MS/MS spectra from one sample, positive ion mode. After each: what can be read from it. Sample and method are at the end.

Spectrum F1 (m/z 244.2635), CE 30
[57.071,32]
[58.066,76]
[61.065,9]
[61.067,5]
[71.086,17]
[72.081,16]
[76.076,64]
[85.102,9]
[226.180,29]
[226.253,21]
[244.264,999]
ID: Ion C15H34NO+, likely [M+H]+ of C15H33NO; structure open. Confidence 0.93.
Assigned peaks: 57.071 C4H9+; 58.066 C3H8N+; 61.065 C3H9O+; 71.086 C5H11+; 72.081 C4H10N+; 76.076 C3H10NO+; 85.102 C6H13+; 226.253 C15H32N+; 244.264 C15H34NO+ (precursor)
Chance of each structure for C15H33NO [M+H]+: 2-[dodecyl(methyl)amino]ethanol, CCCCCCCCCCCCN(C)CCO 17%; other 83%

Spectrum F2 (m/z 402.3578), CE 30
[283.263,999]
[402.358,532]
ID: Ion formula C23H48NO4+; adduct and structure open. Confidence 0.99.
Assigned peaks: 283.263 C18H35O2+; 402.358 C23H48NO4+ (precursor)

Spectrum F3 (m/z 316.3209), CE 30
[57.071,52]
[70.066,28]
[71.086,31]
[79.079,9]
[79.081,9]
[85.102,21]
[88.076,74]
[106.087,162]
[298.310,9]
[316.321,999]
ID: Ion formula C19H42NO2+; adduct and structure open. Confidence 1.00.
Assigned peaks: 57.071 C4H9+; 71.086 C5H11+; 85.102 C6H13+; 316.321 C19H42NO2+ (precursor)

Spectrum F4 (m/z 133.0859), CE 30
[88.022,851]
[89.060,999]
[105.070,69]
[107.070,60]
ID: Ion formula C6H13O3+; adduct and structure open. May be an in-source fragment. Confidence 0.98.
Assigned peaks: 89.060 C4H9O2+; 107.070 C4H11O3+

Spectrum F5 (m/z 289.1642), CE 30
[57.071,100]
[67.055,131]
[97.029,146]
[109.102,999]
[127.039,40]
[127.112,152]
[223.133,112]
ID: Ion formula C14H25O6+; adduct and structure open. Confidence 1.00.
Assigned peaks: 57.071 C4H9+; 67.055 C5H7+; 97.029 C5H5O2+; 109.102 C8H13+; 127.039 C6H7O3+; 127.112 C8H15O+; 223.133 C13H19O3+

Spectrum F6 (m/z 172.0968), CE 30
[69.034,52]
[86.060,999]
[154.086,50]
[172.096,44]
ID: Ion formula C8H14NO3+; adduct and structure open. Confidence 1.00.
Assigned peaks: 69.034 C4H5O+; 86.060 C4H8NO+; 154.086 C8H12NO2+; 172.096 C8H14NO3+ (precursor)

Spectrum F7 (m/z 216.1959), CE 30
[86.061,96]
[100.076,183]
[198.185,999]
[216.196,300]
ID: Ion C12H26NO2+, likely [M+H]+ of C12H25NO2; structure open. Confidence 0.98.
Assigned peaks: 86.061 C4H8NO+; 100.076 C5H10NO+; 198.185 C12H24NO+; 216.196 C12H26NO2+ (precursor)

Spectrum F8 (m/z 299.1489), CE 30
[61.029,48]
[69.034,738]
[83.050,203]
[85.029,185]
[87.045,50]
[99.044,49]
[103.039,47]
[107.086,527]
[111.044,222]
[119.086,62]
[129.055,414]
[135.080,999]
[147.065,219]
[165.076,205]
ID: Ion C15H23O6+, likely [M+H]+ of C15H22O6; structure open. Confidence 0.98.
Assigned peaks: 61.029 C2H5O2+; 69.034 C4H5O+; 83.050 C5H7O+; 85.029 C4H5O2+; 87.045 C4H7O2+; 99.044 C5H7O2+; 103.039 C4H7O3+; 107.086 C8H11+; 111.044 C6H7O2+; 119.086 C9H11+; 129.055 C6H9O3+; 135.080 C9H11O+; 147.065 C6H11O4+; 165.076 C6H13O5+
Chance of each structure for C15H22O6 [M+H]+: Cc1ccc(C2OCC(O)C(C(O)C(O)CO)O2)cc1C 14%; Cc1ccc(C2OC(CO)C(O)C(C(O)CO)O2)cc1C 11%; Cc1ccc(C2OCC(O)C(C(O)C(O)CO)O2)c(C)c1 5%; other 70%

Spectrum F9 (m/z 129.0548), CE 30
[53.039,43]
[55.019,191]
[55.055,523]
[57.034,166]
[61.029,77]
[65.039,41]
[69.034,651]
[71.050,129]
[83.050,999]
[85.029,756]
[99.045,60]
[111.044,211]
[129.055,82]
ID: Ion formula C6H9O3+; adduct and structure open. May be an in-source fragment. Confidence 1.00.
Assigned peaks: 53.039 C4H5+; 55.019 C3H3O+; 55.055 C4H7+; 57.034 C3H5O+; 61.029 C2H5O2+; 65.039 C5H5+; 69.034 C4H5O+; 71.050 C4H7O+; 83.050 C5H7O+; 85.029 C4H5O2+; 99.045 C5H7O2+; 111.044 C6H7O2+; 129.055 C6H9O3+ (precursor)

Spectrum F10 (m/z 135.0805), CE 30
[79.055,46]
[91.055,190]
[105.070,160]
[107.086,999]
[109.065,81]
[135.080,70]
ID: Ion formula C9H11O+; adduct and structure open. Confidence 1.00.
Assigned peaks: 79.055 C6H7+; 91.055 C7H7+; 105.070 C8H9+; 107.086 C8H11+; 109.065 C7H9O+; 135.080 C9H11O+ (precursor)

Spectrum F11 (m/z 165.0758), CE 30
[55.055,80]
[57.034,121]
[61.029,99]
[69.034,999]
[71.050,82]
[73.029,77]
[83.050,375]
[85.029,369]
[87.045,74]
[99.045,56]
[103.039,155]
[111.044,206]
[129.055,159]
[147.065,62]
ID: Ion formula C6H13O5+; adduct and structure open. Confidence 1.00.
Assigned peaks: 55.055 C4H7+; 57.034 C3H5O+; 61.029 C2H5O2+; 69.034 C4H5O+; 71.050 C4H7O+; 73.029 C3H5O2+; 83.050 C5H7O+; 85.029 C4H5O2+; 87.045 C4H7O2+; 99.045 C5H7O2+; 103.039 C4H7O3+; 111.044 C6H7O2+; 129.055 C6H9O3+; 147.065 C6H11O4+

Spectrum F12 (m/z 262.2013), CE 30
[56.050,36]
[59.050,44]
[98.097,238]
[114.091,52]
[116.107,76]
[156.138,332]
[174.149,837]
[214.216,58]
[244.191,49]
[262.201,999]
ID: Ion formula C13H28NO4+; adduct and structure open. Confidence 1.00.
Assigned peaks: 56.050 C3H6N+; 59.050 C3H7O+; 98.097 C6H12N+; 114.091 C6H12NO+; 116.107 C6H14NO+; 156.138 C9H18NO+; 174.149 C9H20NO2+; 244.191 C13H26NO3+; 262.201 C13H28NO4+ (precursor)

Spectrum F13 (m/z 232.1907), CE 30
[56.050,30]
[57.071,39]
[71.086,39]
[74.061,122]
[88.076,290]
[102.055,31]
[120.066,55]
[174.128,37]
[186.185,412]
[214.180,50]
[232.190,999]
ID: Ion C12H26NO3+, likely [M+H]+ of C12H25NO3; structure open. Confidence 0.99.
Assigned peaks: 56.050 C3H6N+; 57.071 C4H9+; 71.086 C5H11+; 74.061 C3H8NO+; 88.076 C4H10NO+; 102.055 C4H8NO2+; 120.066 C4H10NO3+; 186.185 C11H24NO+; 214.180 C12H24NO2+; 232.190 C12H26NO3+ (precursor)
Chance of each structure for C12H25NO3 [M+H]+: CCCCCCCCN(CCO)CC(=O)O (in silico) 15%; other 85%

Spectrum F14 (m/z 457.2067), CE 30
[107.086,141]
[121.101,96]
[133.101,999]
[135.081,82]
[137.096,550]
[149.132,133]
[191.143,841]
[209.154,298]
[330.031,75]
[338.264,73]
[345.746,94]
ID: Ion C22H33O10+, likely [M+H]+ of C22H32O10; structure open. Confidence 0.96.
Assigned peaks: 107.086 C8H11+; 121.101 C9H13+; 133.101 C10H13+; 135.081 C9H11O+; 137.096 C9H13O+; 149.132 C11H17+; 191.143 C13H19O+; 209.154 C13H21O2+
Chance of each structure for C22H32O10 [M+H]+: CC1=CC(=O)CC(C)(C)C1C=CC(C)OC1OC(COC(=O)CC(=O)O)C(O)C(O)C1O (in silico) 19%; other 81%

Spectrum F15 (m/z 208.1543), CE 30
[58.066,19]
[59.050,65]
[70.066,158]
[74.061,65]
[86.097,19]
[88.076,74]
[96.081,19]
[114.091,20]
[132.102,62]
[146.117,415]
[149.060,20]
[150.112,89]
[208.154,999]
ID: Ion formula C9H22NO4+; adduct and structure open. Confidence 1.00.
Assigned peaks: 58.066 C3H8N+; 59.050 C3H7O+; 70.066 C4H8N+; 74.061 C3H8NO+; 86.097 C5H12N+; 88.076 C4H10NO+; 96.081 C6H10N+; 114.091 C6H12NO+; 132.102 C6H14NO2+; 146.117 C7H16NO2+; 150.112 C6H16NO3+; 208.154 C9H22NO4+ (precursor)
Chance of each structure for C9H22NO4 [M]+: tris(2-hydroxyethyl)-(2-hydroxypropyl)azanium, CC(O)C[N+](CCO)(CCO)CCO 19%; other 81%

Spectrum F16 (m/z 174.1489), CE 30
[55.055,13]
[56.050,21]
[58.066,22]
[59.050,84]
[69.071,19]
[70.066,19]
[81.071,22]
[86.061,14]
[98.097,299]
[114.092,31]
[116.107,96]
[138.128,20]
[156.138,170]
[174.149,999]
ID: Ion formula C9H20NO2+; adduct and structure open. Confidence 1.00.
Assigned peaks: 55.055 C4H7+; 56.050 C3H6N+; 58.066 C3H8N+; 59.050 C3H7O+; 69.071 C5H9+; 70.066 C4H8N+; 81.071 C6H9+; 86.061 C4H8NO+; 98.097 C6H12N+; 114.092 C6H12NO+; 116.107 C6H14NO+; 138.128 C9H16N+; 156.138 C9H18NO+; 174.149 C9H20NO2+ (precursor)

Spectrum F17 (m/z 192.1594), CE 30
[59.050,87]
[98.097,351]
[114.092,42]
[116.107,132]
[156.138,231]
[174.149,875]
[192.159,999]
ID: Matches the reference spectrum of Triisopropanolamine. Formula C9H21NO3, ion [M+H]+, structure CC(O)CN(CC(C)O)CC(C)O.
Assigned peaks: 59.050 C3H7O+; 98.097 C6H12N+; 114.092 C6H12NO+; 116.107 C6H14NO+; 156.138 C9H18NO+; 174.149 C9H20NO2+; 192.159 C9H22NO3+ (precursor)

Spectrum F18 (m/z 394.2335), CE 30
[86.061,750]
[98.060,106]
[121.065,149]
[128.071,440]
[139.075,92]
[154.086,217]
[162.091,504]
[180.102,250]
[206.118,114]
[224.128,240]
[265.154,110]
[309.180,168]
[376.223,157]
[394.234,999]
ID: Best formula C20H31N3O5 as [M+H]+; not identified further.
Assigned peaks: 86.061 C4H8NO+; 98.060 C5H8NO+; 121.065 C8H9O+; 128.071 C6H10NO2+; 139.075 C8H11O2+; 154.086 C8H12NO2+; 162.091 C10H12NO+; 180.102 C10H14NO2+; 206.118 C12H16NO2+; 224.128 C12H18NO3+; 265.154 C14H21N2O3+; 376.223 C20H30N3O4+; 394.234 C20H32N3O5+ (precursor)

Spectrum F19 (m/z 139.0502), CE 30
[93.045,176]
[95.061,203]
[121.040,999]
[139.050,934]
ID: Putatively Urocanic acid (C6H6N2O2, [M+H]+): O=C(O)C=Cc1cnc[nH]1 No standard was run, so an isomer is possible.
Assigned peaks: 93.045 C5H5N2+; 95.061 C5H7N2+; 121.040 C6H5N2O+; 139.050 C6H7N2O2+ (precursor)

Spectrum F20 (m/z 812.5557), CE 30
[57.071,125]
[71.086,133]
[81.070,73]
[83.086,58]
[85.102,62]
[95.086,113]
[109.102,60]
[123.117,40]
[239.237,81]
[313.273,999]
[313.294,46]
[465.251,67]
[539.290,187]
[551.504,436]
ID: Head-group and chain ions give sulfoquinovosyldiacylglycerol: SQDG 16:0_16:0, C41H78O12S, [M+NH4]+. Branching and the place of the chain on the backbone are not determined.
Assigned peaks: 57.071 C4H9+; 71.086 C5H11+; 81.070 C6H9+; 83.086 C6H11+; 85.102 C6H13+; 95.086 C7H11+; 109.102 C8H13+; 123.117 C9H15+; 239.237 C16H31O+; 313.294 C20H41S+; 539.290 C25H47O10S+; 551.504 C35H67O4+

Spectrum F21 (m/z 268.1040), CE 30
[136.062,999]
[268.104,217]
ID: Best structure, with high confidence: Adenosine, Nc1ncnc2c1ncn2C1OC(CO)C(O)C1O (C10H13N5O4, [M+H]+). Confidence 0.91.
Assigned peaks: 136.062 C5H6N5+ protonated adenine; 268.104 C10H14N5O4+ (precursor)
Chance of each structure for C10H13N5O4 [M+H]+: Adenosine, Nc1ncnc2c1ncn2C1OC(CO)C(O)C1O 91%; other 9%

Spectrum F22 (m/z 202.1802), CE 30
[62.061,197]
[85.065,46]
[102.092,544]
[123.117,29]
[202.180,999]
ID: [M+H]+, C11H23NO2, CC1(C)CC(O)CC(C)(C)N1CCO, 4-Hydroxy-1-(2-hydroxyethyl)-2,2,6,6-tetramethylpiperidine [level 2].
Assigned peaks: 62.061 C2H8NO+; 85.065 C5H9O+; 102.092 C5H12NO+; 123.117 C9H15+; 202.180 C11H24NO2+ (precursor)

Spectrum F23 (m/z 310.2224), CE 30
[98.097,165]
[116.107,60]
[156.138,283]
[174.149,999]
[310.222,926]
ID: Ion C14H32NO6+, likely [M+H]+ of C14H31NO6; structure open. Confidence 0.91.
Assigned peaks: 98.097 C6H12N+; 116.107 C6H14NO+; 156.138 C9H18NO+; 174.149 C9H20NO2+; 310.222 C14H32NO6+ (precursor)

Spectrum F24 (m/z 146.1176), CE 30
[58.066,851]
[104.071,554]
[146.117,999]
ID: Ion formula C7H16NO2+; adduct and structure open. Confidence 0.99.
Assigned peaks: 58.066 C3H8N+; 104.071 C4H10NO2+; 146.117 C7H16NO2+ (precursor)

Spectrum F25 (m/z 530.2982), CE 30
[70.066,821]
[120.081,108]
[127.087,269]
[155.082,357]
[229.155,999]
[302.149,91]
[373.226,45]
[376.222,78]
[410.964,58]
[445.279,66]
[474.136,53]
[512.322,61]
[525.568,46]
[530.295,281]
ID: Ion C27H40N5O6+, likely [M+H]+ of C27H39N5O6; structure open. Confidence 0.96.
Assigned peaks: 70.066 C4H8N+; 120.081 C8H10N+; 127.087 C6H11N2O+; 155.082 C7H11N2O2+; 229.155 C11H21N2O3+; 530.295 C27H40N5O6+ (precursor)
Chance of each structure for C27H39N5O6 [M+H]+: CCC(C)C(NC(=O)C1CCCN1C(=O)C(Cc1ccccc1)NC(=O)C1CCCN1C(=O)CN)C(=O)O 49%; CC(C)CC(NC(=O)C1CCCN1C(=O)C(Cc1ccccc1)NC(=O)C1CCCN1C(=O)CN)C(=O)O 21%; other 30%

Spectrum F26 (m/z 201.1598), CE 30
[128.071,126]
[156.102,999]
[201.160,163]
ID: Ion C10H21N2O2+, likely [M+H]+ of C10H20N2O2; structure open. Confidence 0.93.
Assigned peaks: 128.071 C6H10NO2+; 156.102 C8H14NO2+; 201.160 C10H21N2O2+ (precursor)

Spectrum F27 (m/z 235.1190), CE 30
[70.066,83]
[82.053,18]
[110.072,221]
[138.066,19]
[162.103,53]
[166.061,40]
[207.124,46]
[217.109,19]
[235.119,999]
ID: Level 2: Cyclo(his-pro) | C11H14N4O2 | [M+H]+ | O=C1NC(Cc2cnc[nH]2)C(=O)N2CCCC12 Isomers are not excluded. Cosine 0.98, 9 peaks.
Assigned peaks: 70.066 C4H8N+; 110.072 C5H8N3+; 138.066 C6H8N3O+; 162.103 C9H12N3+; 166.061 C7H8N3O2+; 207.124 C10H15N4O+; 217.109 C11H13N4O+; 235.119 C11H15N4O2+ (precursor)

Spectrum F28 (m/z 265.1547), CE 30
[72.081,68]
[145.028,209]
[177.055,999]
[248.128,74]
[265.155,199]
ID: Level 2: Feruloylputrescine | C14H20N2O3 | [M+H]+ | COc1cc(C=CC(=O)NCCCCN)ccc1O. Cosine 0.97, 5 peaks.
Assigned peaks: 72.081 C4H10N+ (piece *CCCCN); 145.028 C9H5O2+; 177.055 C10H9O3+ feruloyl acylium; 248.128 C14H18NO3+; 265.155 C14H21N2O3+ (precursor)

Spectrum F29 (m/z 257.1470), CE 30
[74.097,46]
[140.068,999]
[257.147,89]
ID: Ion formula C10H22N2NaO4+; adduct and structure open. Confidence 0.96.
Assigned peaks: 74.097 C4H12N+; 140.068 C5H11NNaO2+; 257.147 C10H22N2NaO4+ (precursor)

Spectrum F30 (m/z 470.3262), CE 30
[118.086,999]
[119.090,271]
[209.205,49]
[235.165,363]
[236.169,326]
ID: Unknown.
